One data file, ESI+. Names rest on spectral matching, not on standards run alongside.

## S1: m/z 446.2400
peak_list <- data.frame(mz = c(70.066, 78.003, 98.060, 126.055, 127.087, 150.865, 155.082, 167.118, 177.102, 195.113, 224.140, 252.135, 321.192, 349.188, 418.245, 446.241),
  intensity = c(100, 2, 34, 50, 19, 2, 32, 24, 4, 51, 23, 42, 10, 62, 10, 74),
  ann = c("C4H8N+", NA, "C5H8NO+", "C6H8NO2+", "C6H11N2O+", NA, "C7H11N2O2+", "C9H15N2O+", "C10H13N2O+", "C10H15N2O2+", "C11H18N3O2+", "C12H18N3O3+", "C16H25N4O3+", "C17H25N4O4+ (loss of C5H7NO)", "C21H32N5O4+ (loss of CO)", "C22H32N5O5+ (precursor)"))
Annotation: C22H32N5O5+; most likely C22H31N5O5 as [M+H]+. No structure assigned. Class: Carboxylic acids and derivatives. Estimated probability 0.99. Retention time: 63 s.
Ranked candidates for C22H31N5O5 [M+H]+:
  O=C1NCC(=O)N2CCCC2C(=O)N2CCCC2C(=O)N2CCCC2C(=O)N2CCCC12 (in silico) 0.20
  other 0.80

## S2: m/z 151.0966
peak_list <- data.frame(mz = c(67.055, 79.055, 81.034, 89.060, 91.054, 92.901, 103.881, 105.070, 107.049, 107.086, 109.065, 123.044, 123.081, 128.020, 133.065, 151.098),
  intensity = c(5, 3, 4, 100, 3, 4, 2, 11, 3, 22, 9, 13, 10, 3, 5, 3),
  ann = c("C5H7+ (loss of CH8O4)", NA, "C5H5O+ (loss of CH10O3)", "C4H9O2+ (loss of C2H6O2)", NA, NA, NA, NA, NA, NA, NA, NA, NA, NA, NA, "C6H15O4+ (precursor)"))
Annotation: Ion formula C6H15O4+; adduct and structure open. Class: Organooxygen compounds. May be an in-source fragment. Estimated probability 1.00. Retention time: 59 s.

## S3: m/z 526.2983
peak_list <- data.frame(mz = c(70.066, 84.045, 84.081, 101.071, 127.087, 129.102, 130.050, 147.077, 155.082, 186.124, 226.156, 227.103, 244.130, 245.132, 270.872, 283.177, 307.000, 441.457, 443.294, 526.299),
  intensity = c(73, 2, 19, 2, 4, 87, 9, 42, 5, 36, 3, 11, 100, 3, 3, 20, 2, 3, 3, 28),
  ann = c("C4H8N+", NA, "C5H10N+", NA, NA, "C6H13N2O+", "C5H8NO3+", "C5H11N2O3+", "C7H11N2O2+", "C8H16N3O2+", NA, "C10H15N2O4+", "C10H18N3O4+", NA, NA, "C13H23N4O3+", NA, NA, NA, "C23H40N7O7+ (precursor)"))
Annotation: Ion formula C23H40N7O7+; adduct and structure open. Class: Polypeptides. Estimated probability 1.00. Retention time: 62 s.

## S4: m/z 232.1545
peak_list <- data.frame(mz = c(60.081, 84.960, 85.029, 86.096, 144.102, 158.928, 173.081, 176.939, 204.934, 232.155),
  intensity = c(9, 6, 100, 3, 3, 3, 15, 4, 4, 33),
  ann = c("C3H10N+", NA, "C4H5O2+", NA, "C7H14NO2+ (loss of C4H8O2)", NA, "C8H13O4+ (loss of C3H9N)", NA, NA, "C11H22NO4+ (precursor)"))
Annotation: Lipid CAR 4:0 (C11H22NO4, [M]+), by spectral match. Compound class: acylcarnitine. Retention time: 42 s.

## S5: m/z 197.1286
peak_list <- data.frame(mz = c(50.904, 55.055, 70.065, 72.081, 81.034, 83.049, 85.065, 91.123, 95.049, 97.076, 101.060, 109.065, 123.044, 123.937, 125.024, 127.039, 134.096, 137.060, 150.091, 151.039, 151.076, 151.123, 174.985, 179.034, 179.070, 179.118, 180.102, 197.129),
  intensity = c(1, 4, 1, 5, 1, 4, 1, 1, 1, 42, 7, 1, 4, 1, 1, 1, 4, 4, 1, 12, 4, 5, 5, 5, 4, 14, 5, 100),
  ann = c(NA, "C4H7+", NA, "C4H10N+", NA, "C5H7O+", NA, NA, NA, "C5H9N2+", "C5H9O2+ (loss of C5H8N2)", NA, "C7H7O2+ (loss of C3H10N2)", NA, NA, NA, "C9H12N+ (loss of CH5NO2)", "C8H9O2+ (loss of C2H8N2)", NA, NA, "C9H11O2+ (loss of CH6N2)", "C9H15N2+ (loss of CH2O2)", NA, NA, NA, "C10H15N2O+ (loss of H2O)", "C10H14NO2+ (loss of NH3)", "C10H17N2O2+ (precursor)"))
Annotation: Ion formula C10H17N2O2+; adduct and structure open. Estimated probability 0.99. Retention time: 42 s.

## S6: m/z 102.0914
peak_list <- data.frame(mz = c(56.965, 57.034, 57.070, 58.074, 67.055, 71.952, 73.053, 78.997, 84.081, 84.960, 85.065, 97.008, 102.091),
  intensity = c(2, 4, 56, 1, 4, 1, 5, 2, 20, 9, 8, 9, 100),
  ann = c(NA, "C3H5O+ (loss of C2H7N)", "C4H9+ (loss of CH3NO)", NA, "C5H7+ (loss of H2O + NH3)", NA, NA, NA, "C5H10N+ (loss of H2O)", NA, "C5H9O+ (loss of NH3)", NA, "C5H12NO+ (precursor)"))
Annotation: Ion formula C5H12NO+; adduct and structure open. May be an in-source fragment. Estimated probability 1.00. Retention time: 43 s.

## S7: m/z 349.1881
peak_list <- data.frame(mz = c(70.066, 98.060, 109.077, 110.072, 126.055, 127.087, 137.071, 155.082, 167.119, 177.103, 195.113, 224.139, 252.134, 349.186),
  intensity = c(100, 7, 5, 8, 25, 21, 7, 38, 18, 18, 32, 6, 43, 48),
  ann = c("C4H8N+", "C5H8NO+", "C6H9N2+", "C5H8N3+", "C6H8NO2+", "C6H11N2O+", "C7H9N2O+", "C7H11N2O2+", "C9H15N2O+", "C10H13N2O+", "C10H15N2O2+", "C11H18N3O2+", "C12H18N3O3+ (loss of C5H7NO)", "C17H25N4O4+ (precursor)"))
Annotation: C17H25N4O4+; most likely C17H24N4O4 as [M+H]+. No structure assigned. Estimated probability 0.95. Retention time: 53 s.
Ranked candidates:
  O=C1NCC(=O)N2CCCC2C(=O)N2CCCC2C(=O)N2CCCC12 as [M+H]+ (in silico) 0.14
  O=C(O)C1CCCN1C(=O)CNC(=O)C1CCCN1C(=O)C1CCCN1 as [M+H-H2O]+ (in silico) 0.04
  other 0.82

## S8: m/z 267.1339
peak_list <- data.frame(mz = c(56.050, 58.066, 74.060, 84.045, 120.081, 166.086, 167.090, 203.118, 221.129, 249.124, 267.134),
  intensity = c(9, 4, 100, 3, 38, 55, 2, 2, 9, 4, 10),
  ann = c("C3H6N+", "C3H8N+", "C3H8NO+", "C4H6NO+", "C8H10N+ phenylalanine immonium", "C9H12NO2+ (piece *NC(Cc1ccccc1)C(=O)O)", NA, "C12H15N2O+ (loss of CH2O2 + H2O)", "C12H17N2O2+ (loss of CH2O2)", "C13H17N2O3+ (loss of H2O)", "C13H19N2O4+ (precursor)"))
Annotation: Level 2: H-Thr-Phe-OH | C13H18N2O4 | [M+H]+ | C(Cc1ccccc1)(NC(=O)C(N)C(C)O)C(=O)O. Compound class: Organic acids and derivatives > Carboxylic acids and derivatives. Retention time: 57 s.

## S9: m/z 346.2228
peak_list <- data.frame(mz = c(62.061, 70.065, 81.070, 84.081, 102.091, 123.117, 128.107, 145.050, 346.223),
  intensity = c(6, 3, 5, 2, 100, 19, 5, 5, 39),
  ann = c("C2H8NO+", NA, "C6H9+", NA, "C5H12NO+", "C9H15+", "C7H14NO+", "C6H9O4+", "C17H32NO6+ (precursor)"))
Annotation: Ion formula C17H32NO6+; adduct and structure open. Estimated probability 0.99. Retention time: 65 s.

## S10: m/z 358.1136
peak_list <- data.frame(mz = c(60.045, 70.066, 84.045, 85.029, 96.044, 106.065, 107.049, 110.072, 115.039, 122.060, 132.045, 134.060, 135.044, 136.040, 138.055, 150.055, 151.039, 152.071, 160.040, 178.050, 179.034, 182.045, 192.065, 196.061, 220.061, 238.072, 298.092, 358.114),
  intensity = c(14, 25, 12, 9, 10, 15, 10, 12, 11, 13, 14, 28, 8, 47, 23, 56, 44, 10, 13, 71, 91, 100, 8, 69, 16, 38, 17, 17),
  ann = c("C2H6NO+", "C4H8N+", "C4H6NO+", "C4H5O2+", "C5H6NO+", "C7H8N+", "C7H7O+", NA, "C5H7O3+", "C7H8NO+", "C8H6NO+", "C8H8NO+", "C8H7O2+", "C7H6NO2+", "C7H8NO2+", "C8H8NO2+", "C8H7O3+", "C8H10NO2+", "C9H6NO2+", "C9H8NO3+", "C9H7O4+", "C8H8NO4+", "C10H10NO3+", "C9H10NO4+", "C11H10NO4+", "C11H12NO5+", "C13H16NO7+ (loss of C2H4O2)", "C15H20NO9+ (precursor)"))
Annotation: Ion formula C15H20NO9+; adduct and structure open. Class: Carboxylic acids and derivatives. Estimated probability 1.00. Retention time: 48 s.

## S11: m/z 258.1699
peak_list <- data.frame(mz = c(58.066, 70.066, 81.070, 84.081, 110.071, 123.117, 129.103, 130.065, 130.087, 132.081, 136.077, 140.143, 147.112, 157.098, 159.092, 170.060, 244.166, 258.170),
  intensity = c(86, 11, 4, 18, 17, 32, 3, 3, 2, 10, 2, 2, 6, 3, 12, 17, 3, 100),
  ann = c("C3H8N+", "C4H8N+", "C6H9+", "C5H10N+", NA, "C9H15+", NA, NA, NA, "C9H10N+", NA, NA, NA, NA, NA, NA, NA, "C13H24NO4+ (precursor)"))
Annotation: C13H24NO4+; most likely C13H23NO4 as [M+H]+. No structure assigned. Estimated probability 0.91. Retention time: 52 s.
Ranked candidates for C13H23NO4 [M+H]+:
  4-oxo-4-(2,2,6,6-tetramethylpiperidin-4-yl)oxybutanoic acid, CC1(C)CC(OC(=O)CCC(=O)O)CC(C)(C)N1 0.37
  COC(=O)CC(=O)OC1CC(C)(C)NC(C)(C)C1 0.03
  other 0.60

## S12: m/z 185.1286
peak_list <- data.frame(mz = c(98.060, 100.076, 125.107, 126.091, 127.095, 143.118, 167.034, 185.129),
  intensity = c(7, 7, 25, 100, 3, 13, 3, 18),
  ann = c("C5H8NO+ (loss of C4H9NO)", "C5H10NO+ (loss of C4H7NO)", "C7H13N2+ (loss of C2H4O2)", "C7H12NO+ (loss of C2H5NO)", NA, "C7H15N2O+ (loss of C2H2O)", NA, "C9H17N2O2+ (precursor)"))
Annotation: Ion formula C9H17N2O2+; adduct and structure open. Class: Pyrrolidines. Estimated probability 1.00. Retention time: 41 s.

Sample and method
Source: Homo sapiens
Instrument: Q Exactive
Material: saliva
Extract: 80% methanol
Time: 16:00 h
Study: SEED - Saliva Dataset
Keywords: saliva, human, SEED
MassIVE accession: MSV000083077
